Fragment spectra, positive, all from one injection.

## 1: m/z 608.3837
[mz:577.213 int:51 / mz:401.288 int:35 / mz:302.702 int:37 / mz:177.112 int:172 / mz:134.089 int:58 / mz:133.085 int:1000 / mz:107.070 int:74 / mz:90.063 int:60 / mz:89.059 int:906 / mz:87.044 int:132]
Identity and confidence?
[M+NH4]+ of C26H54O14. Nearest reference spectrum HO-PEG13-OH, OCCOCCOCCOCCOCCOCCOCCOCCOCCOCCOCCOCCOCCO; the fit is partial, so an isomer is as likely. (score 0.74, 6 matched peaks). Elutes at 245 s.
Annotated peaks: 177.112 C8H17O4+; 133.085 C6H13O3+; 89.059 C4H9O2+; 87.044 C4H7O2+

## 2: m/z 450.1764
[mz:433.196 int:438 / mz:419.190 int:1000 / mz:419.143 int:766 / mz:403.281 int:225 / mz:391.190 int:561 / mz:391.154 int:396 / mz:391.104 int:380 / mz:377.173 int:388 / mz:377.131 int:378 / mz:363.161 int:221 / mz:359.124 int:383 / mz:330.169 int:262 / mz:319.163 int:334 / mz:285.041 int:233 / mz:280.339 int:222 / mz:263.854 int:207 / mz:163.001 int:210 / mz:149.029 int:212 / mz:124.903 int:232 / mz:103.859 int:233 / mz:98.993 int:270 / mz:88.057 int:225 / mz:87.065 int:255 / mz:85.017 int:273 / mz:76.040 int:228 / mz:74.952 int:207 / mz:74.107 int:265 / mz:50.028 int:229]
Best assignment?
Unassigned. Elutes at 271 s.

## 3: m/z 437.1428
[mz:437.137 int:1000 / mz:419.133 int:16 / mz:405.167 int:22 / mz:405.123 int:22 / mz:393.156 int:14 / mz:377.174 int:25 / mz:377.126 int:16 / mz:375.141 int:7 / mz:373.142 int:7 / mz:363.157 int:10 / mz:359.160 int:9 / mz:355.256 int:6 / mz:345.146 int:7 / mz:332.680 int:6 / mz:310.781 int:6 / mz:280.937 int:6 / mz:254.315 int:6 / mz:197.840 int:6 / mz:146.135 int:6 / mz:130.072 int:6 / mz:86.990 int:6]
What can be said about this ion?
No annotation. Elutes at 307 s.

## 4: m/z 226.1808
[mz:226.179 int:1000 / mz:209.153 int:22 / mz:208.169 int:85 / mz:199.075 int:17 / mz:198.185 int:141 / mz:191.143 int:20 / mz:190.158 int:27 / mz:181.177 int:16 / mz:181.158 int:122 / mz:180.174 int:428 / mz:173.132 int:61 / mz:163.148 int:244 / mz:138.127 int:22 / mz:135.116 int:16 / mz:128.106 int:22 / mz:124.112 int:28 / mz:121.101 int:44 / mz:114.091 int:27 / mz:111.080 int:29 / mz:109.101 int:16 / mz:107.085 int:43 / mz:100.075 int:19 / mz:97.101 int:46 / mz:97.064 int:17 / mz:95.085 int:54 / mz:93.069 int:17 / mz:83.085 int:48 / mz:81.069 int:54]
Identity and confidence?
Ion formula C13H24NO2+; adduct and structure open. (p = 1.00). Elutes at 392 s.
Annotated peaks: 226.179 precursor; 209.153 C13H21O2+ (loss of NH3); 208.169 C13H22NO+ (loss of H2O); 198.185 C12H24NO+ (loss of CO); 191.143 C13H19O+ (loss of H2O + NH3); 190.158 C13H20N+ (loss of 2 H2O); 181.158 C12H21O+ (loss of CH3NO); 180.174 C12H22N+ (loss of CH2O2); 173.132 C13H17+ (loss of 2 H2O + NH3); 163.148 C12H19+ (loss of CH5NO2); 138.127 C9H16N+ (loss of C4H8O2); 128.106 C7H14NO+ (loss of C6H10O); 124.112 C8H14N+; 121.101 C9H13+; 114.091 C6H12NO+; 111.080 C7H11O+; 107.085 C8H11+; 100.075 C5H10NO+; 97.101 C7H13+; 97.064 C6H9O+; 95.085 C7H11+; 93.069 C7H9+; 83.085 C6H11+; 81.069 C6H9+

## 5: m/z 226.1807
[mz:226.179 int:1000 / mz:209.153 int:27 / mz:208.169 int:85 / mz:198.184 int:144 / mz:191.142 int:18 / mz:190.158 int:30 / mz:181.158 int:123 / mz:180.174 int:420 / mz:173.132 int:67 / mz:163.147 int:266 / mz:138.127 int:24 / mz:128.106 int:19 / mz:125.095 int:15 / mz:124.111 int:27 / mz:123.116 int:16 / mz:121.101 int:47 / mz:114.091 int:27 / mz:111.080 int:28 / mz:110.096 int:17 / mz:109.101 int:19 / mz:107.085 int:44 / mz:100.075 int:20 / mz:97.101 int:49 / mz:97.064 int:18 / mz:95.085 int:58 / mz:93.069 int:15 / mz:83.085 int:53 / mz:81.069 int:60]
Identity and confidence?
Ion formula C13H24NO2+; adduct and structure open. (p = 1.00). Elutes at 485 s.
Annotated peaks: 226.179 precursor; 209.153 C13H21O2+ (loss of NH3); 208.169 C13H22NO+ (loss of H2O); 198.184 C12H24NO+ (loss of CO); 191.142 C13H19O+ (loss of H2O + NH3); 190.158 C13H20N+ (loss of 2 H2O); 181.158 C12H21O+ (loss of CH3NO); 180.174 C12H22N+ (loss of CH2O2); 173.132 C13H17+ (loss of 2 H2O + NH3); 163.147 C12H19+ (loss of CH5NO2); 138.127 C9H16N+ (loss of C4H8O2); 128.106 C7H14NO+ (loss of C6H10O); 124.111 C8H14N+; 121.101 C9H13+; 114.091 C6H12NO+; 111.080 C7H11O+; 109.101 C8H13+; 107.085 C8H11+; 100.075 C5H10NO+; 97.101 C7H13+; 97.064 C6H9O+; 95.085 C7H11+; 83.085 C6H11+; 81.069 C6H9+

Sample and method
Source given for the study: environmental samples
Instrument: Q Exactive
Setting: Station M, Pacific, deep water (>500 m)
Material: deep seawater dissolved organic matter
Data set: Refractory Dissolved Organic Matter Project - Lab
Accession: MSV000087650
